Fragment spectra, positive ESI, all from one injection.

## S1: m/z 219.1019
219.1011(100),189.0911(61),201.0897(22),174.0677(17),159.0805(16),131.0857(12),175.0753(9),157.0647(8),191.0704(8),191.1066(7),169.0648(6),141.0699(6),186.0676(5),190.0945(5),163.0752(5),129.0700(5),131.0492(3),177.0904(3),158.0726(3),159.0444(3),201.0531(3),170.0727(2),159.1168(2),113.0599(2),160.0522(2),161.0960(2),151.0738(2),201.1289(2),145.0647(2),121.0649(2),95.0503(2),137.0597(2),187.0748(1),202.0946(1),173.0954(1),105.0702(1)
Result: The ion is C13H15O3+. Elutes at 3.7 min.
Peak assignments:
m/z 129.0700 C10H9+ (C3H6O3 lost)
m/z 131.0492 C9H7O+ (C4H8O2 lost)
m/z 131.0857 C10H11+ (C3H4O3 lost)
m/z 141.0699 C11H9+ (C2H6O3 lost)
m/z 157.0647 C11H9O+ (C2H6O2 lost)
m/z 159.0444 C10H7O2+ (C3H8O lost)
m/z 159.0805 C11H11O+ (C2H4O2 lost)
m/z 163.0752 C10H11O2+ (C3H4O lost)
m/z 169.0648 C12H9O+ (CH6O2 lost)
m/z 174.0677 C11H10O2+•
m/z 175.0753 C11H11O2+ (C2H4O lost)
m/z 177.0904 C11H13O2+ (C2H2O lost)
m/z 189.0911 C12H13O2+ (CH2O lost)
m/z 191.0704 C11H11O3+ (C2H4 lost)
m/z 191.1066 C12H15O2+ (CO lost)
m/z 219.1011 precursor

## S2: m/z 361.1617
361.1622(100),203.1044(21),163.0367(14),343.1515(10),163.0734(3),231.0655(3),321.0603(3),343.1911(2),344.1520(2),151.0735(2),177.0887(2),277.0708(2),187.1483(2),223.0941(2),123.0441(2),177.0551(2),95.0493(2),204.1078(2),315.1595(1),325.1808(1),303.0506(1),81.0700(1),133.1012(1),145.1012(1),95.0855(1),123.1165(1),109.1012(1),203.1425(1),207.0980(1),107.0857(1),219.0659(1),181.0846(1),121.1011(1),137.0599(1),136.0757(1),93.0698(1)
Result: Ion C18H26NaO6+, likely [M+Na]+ of C18H26O6; structure open. Elutes at 3.7 min.
Peak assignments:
m/z 81.0700 C6H9+
m/z 95.0493 C6H7O+
m/z 95.0855 C7H11+
m/z 107.0857 C8H11+
m/z 109.1012 C8H13+
m/z 123.0441 C7H7O2+
m/z 123.1165 C9H15+
m/z 133.1012 C10H13+
m/z 145.1012 C11H13+
m/z 151.0735 C7H12NaO2+
m/z 163.0367 C7H8NaO3+
m/z 163.0734 C8H12NaO2+
m/z 177.0551 C10H9O3+
m/z 177.0887 C9H14NaO2+
m/z 187.1483 C14H19+
m/z 203.1044 C11H16NaO2+
m/z 203.1425 C14H19O+
m/z 219.0659 C12H11O4+
m/z 223.0941 C10H16NaO4+
m/z 343.1515 C18H24NaO5+ (H2O lost)
m/z 361.1622 precursor

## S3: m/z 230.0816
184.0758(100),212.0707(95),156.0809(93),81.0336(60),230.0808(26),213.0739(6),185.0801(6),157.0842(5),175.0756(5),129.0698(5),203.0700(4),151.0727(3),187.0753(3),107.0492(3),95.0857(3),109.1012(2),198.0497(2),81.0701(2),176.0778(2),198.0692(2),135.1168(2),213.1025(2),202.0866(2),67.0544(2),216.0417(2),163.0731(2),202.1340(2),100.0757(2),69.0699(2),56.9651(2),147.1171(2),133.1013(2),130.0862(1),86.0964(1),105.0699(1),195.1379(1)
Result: Formula C13H11NO3 ([M+H]+), rings plus double bonds: 9. No structure assigned. Elutes at 3.8 min.
Peak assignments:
m/z 81.0336 C5H5O+
m/z 129.0698 C10H9+
m/z 156.0809 C11H10N+ (C2H2O3 lost)
m/z 175.0756 C11H11O2+ (C2HNO lost)
m/z 184.0758 C12H10NO+ (CH2O2 lost)
m/z 203.0700 C12H11O3+ (HCN lost)
m/z 212.0707 C13H10NO2+ (H2O lost)
m/z 230.0808 precursor

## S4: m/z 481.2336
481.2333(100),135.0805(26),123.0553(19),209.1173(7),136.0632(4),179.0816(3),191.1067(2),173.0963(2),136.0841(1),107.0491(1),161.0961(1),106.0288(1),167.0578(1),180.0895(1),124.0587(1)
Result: The ion is C27H33N2O6+. Likely class: Benzene and substituted derivatives. Elutes at 3.8 min.
Peak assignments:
m/z 107.0491 C7H7O+
m/z 123.0553 C6H7N2O+
m/z 135.0805 C9H11O+
m/z 136.0632 C7H8N2O+•
m/z 173.0963 C12H13O+
m/z 179.0816 C9H11N2O2+
m/z 191.1067 C12H15O2+
m/z 209.1173 C12H17O3+
m/z 481.2333 precursor

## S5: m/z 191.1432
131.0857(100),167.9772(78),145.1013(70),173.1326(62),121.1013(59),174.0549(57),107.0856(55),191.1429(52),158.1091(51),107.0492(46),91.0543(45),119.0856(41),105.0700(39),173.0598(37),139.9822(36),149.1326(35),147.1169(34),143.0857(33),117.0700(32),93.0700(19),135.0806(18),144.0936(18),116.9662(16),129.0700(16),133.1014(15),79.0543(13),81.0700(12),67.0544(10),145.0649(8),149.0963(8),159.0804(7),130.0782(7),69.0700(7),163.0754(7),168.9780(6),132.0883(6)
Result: The ion is C13H19O+. Elutes at 3.8 min.
Peak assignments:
m/z 67.0544 C5H7+
m/z 69.0700 C5H9+
m/z 79.0543 C6H7+
m/z 81.0700 C6H9+
m/z 91.0543 C7H7+
m/z 93.0700 C7H9+ (C6H10O lost)
m/z 105.0700 C8H9+ (C5H10O lost)
m/z 107.0492 C7H7O+ (C6H12 lost)
m/z 107.0856 C8H11+ (C5H8O lost)
m/z 117.0700 C9H9+ (C4H10O lost)
m/z 119.0856 C9H11+ (C4H8O lost)
m/z 121.1013 C9H13+ (C4H6O lost)
m/z 129.0700 C10H9+ (C3H10O lost)
m/z 131.0857 C10H11+ (C3H8O lost)
m/z 133.1014 C10H13+ (C3H6O lost)
m/z 135.0806 C9H11O+ (C4H8 lost)
m/z 143.0857 C11H11+ (C2H8O lost)
m/z 144.0936 C11H12+•
m/z 145.1013 C11H13+ (C2H6O lost)
m/z 147.1169 C11H15+ (C2H4O lost)
m/z 149.0963 C10H13O+ (C3H6 lost)
m/z 149.1326 C11H17+ (C2H2O lost)
m/z 158.1091 C12H14+•
m/z 173.1326 C13H17+ (H2O lost)
m/z 191.1429 precursor
Possible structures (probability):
4-[(E)-but-2-enylidene]-3,5,5-trimethylcyclohex-2-en-1-one, CC=CC=C1C(C)=CC(=O)CC1(C)C as [M+H]+ (0.08)
hydroxy-beta-ionone, CC(=O)C=CC1=C(C)CC(O)CC1(C)C as [M+H-H2O]+ (0.06)
none of these (0.86)

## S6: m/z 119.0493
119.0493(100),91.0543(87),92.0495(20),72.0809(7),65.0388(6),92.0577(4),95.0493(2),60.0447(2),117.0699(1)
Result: The ion is C8H7O+. Possibly formed in the source. Elutes at 3.8 min.
Peak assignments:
m/z 65.0388 C5H5+ (C3H2O lost)
m/z 91.0543 C7H7+ (CO lost)
m/z 119.0493 precursor

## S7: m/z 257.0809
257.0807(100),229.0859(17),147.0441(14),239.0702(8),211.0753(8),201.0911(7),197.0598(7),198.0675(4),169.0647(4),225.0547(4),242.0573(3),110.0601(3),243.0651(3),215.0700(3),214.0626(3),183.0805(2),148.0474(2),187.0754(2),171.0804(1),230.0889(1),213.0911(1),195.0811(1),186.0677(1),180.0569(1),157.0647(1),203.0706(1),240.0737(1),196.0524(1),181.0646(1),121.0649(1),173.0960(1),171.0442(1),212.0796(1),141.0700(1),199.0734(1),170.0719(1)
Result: The ion is C15H13O4+. Elutes at 3.9 min.
Peak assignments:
m/z 121.0649 C8H9O+
m/z 147.0441 C9H7O2+
m/z 157.0647 C11H9O+
m/z 169.0647 C12H9O+ (C3H4O3 lost)
m/z 171.0442 C11H7O2+ (C4H6O2 lost)
m/z 171.0804 C12H11O+ (C3H2O3 lost)
m/z 173.0960 C12H13O+ (C3O3 lost)
m/z 181.0646 C13H9O+ (C2H4O3 lost)
m/z 183.0805 C13H11O+ (C2H2O3 lost)
m/z 187.0754 C12H11O2+ (C3H2O2 lost)
m/z 195.0811 C14H11O+ (CH2O3 lost)
m/z 197.0598 C13H9O2+ (C2H4O2 lost)
m/z 198.0675 C13H10O2+•
m/z 201.0911 C13H13O2+ (C2O2 lost)
m/z 203.0706 C12H11O3+ (C3H2O lost)
m/z 211.0753 C14H11O2+ (CH2O2 lost)
m/z 213.0911 C14H13O2+ (CO2 lost)
m/z 214.0626 C13H10O3+•
m/z 215.0700 C13H11O3+ (C2H2O lost)
m/z 225.0547 C14H9O3+ (CH4O lost)
m/z 229.0859 C14H13O3+ (CO lost)
m/z 239.0702 C15H11O3+ (H2O lost)
m/z 242.0573 C14H10O4+•
m/z 243.0651 C14H11O4+ (CH2 lost)
m/z 257.0807 precursor

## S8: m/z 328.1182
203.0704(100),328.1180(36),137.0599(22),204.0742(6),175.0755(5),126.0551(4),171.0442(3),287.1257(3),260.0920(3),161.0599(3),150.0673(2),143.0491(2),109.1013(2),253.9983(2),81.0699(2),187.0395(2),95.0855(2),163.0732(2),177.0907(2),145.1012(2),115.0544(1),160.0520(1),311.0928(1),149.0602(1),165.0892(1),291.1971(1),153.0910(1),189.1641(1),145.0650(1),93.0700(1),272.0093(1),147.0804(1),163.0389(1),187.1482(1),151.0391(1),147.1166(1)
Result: The ion is C18H18NO5+. Elutes at 3.9 min.
Peak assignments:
m/z 126.0551 C6H8NO2+
m/z 137.0599 C8H9O2+
m/z 175.0755 C11H11O2+
m/z 203.0704 C12H11O3+
m/z 328.1180 precursor

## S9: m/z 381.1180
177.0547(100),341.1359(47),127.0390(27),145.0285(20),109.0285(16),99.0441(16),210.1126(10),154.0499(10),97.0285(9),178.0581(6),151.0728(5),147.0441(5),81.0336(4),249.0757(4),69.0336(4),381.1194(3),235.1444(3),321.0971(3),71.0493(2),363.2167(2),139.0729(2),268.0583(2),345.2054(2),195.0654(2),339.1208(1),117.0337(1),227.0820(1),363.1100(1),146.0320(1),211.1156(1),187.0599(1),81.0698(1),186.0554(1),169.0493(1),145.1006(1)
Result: The ion is C18H21O9+. Elutes at 3.9 min.
Peak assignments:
m/z 81.0336 C5H5O+
m/z 97.0285 C5H5O2+
m/z 99.0441 C5H7O2+
m/z 109.0285 C6H5O2+
m/z 127.0390 C6H7O3+
m/z 145.0285 C9H5O2+
m/z 147.0441 C9H7O2+
m/z 177.0547 C10H9O3+
m/z 381.1194 precursor
Possible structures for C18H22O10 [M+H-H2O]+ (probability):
COc1cc(C=CC(=O)OCC2OC(O)C(O)C(OC(C)=O)C2O)ccc1O (in silico) (0.09)
COc1cc(C=CC(=O)OC2C(O)OC(CO)C(O)C2OC(C)=O)ccc1O (0.05)
COc1cc(C=CC(=O)OCC2OC(O)C(O)C(O)C2OC(C)=O)ccc1O (in silico) (0.03)
none of these (0.83)

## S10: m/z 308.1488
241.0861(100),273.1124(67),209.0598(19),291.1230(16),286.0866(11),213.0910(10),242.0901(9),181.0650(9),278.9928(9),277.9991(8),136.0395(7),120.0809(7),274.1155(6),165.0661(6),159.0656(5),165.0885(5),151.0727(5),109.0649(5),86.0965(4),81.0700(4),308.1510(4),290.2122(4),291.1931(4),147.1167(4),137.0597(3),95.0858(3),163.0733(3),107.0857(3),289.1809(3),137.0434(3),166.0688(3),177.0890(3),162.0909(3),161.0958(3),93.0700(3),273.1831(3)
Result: Ion C16H22NO5+, likely [M+NH4]+ of C16H18O5; structure open. Elutes at 3.9 min.
Peak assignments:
m/z 81.0700 C6H9+
m/z 109.0649 C7H9O+
m/z 159.0656 C7H11O4+
m/z 181.0650 C13H9O+
m/z 209.0598 C14H9O2+ (C2H13NO3 lost)
m/z 213.0910 C14H13O2+ (C2H9NO3 lost)
m/z 241.0861 C15H13O3+ (CH9NO2 lost)
m/z 273.1124 C16H17O4+ (H2O + NH3 lost)
m/z 291.1230 C16H19O5+ (NH3 lost)
m/z 308.1510 precursor

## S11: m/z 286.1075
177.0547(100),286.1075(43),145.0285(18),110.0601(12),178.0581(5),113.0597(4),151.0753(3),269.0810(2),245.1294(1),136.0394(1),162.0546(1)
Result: Ion C16H16NO4+, likely [M+H]+ of C16H15NO4; structure open. Likely class: Cinnamic acids and derivatives. Elutes at 3.9 min.
Peak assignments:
m/z 110.0601 C6H8NO+
m/z 113.0597 C6H9O2+
m/z 145.0285 C9H5O2+
m/z 177.0547 C10H9O3+
m/z 286.1075 precursor

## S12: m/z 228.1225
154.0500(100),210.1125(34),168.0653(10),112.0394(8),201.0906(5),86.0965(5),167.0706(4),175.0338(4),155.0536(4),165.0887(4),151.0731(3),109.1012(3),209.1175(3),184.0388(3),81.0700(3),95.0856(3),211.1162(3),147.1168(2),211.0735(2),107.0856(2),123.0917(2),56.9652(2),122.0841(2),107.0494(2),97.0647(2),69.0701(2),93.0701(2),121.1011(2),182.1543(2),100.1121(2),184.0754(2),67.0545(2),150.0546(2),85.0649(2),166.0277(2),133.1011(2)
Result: The ion is C11H18NO4+. This ion alone may not settle the call. Elutes at 4.0 min.
Peak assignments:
m/z 86.0965 C5H12N+
m/z 112.0394 C5H6NO2+
m/z 154.0500 C7H8NO3+ (C4H10O lost)
m/z 167.0706 C9H11O3+ (C2H7NO lost)
m/z 168.0653 C8H10NO3+ (C3H8O lost)
m/z 210.1125 C11H16NO3+ (H2O lost)

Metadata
Mass spectrometer: Q Exactive
Sample: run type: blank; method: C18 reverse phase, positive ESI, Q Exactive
Title: Chemical and Genetic Fungal Diversity
Repository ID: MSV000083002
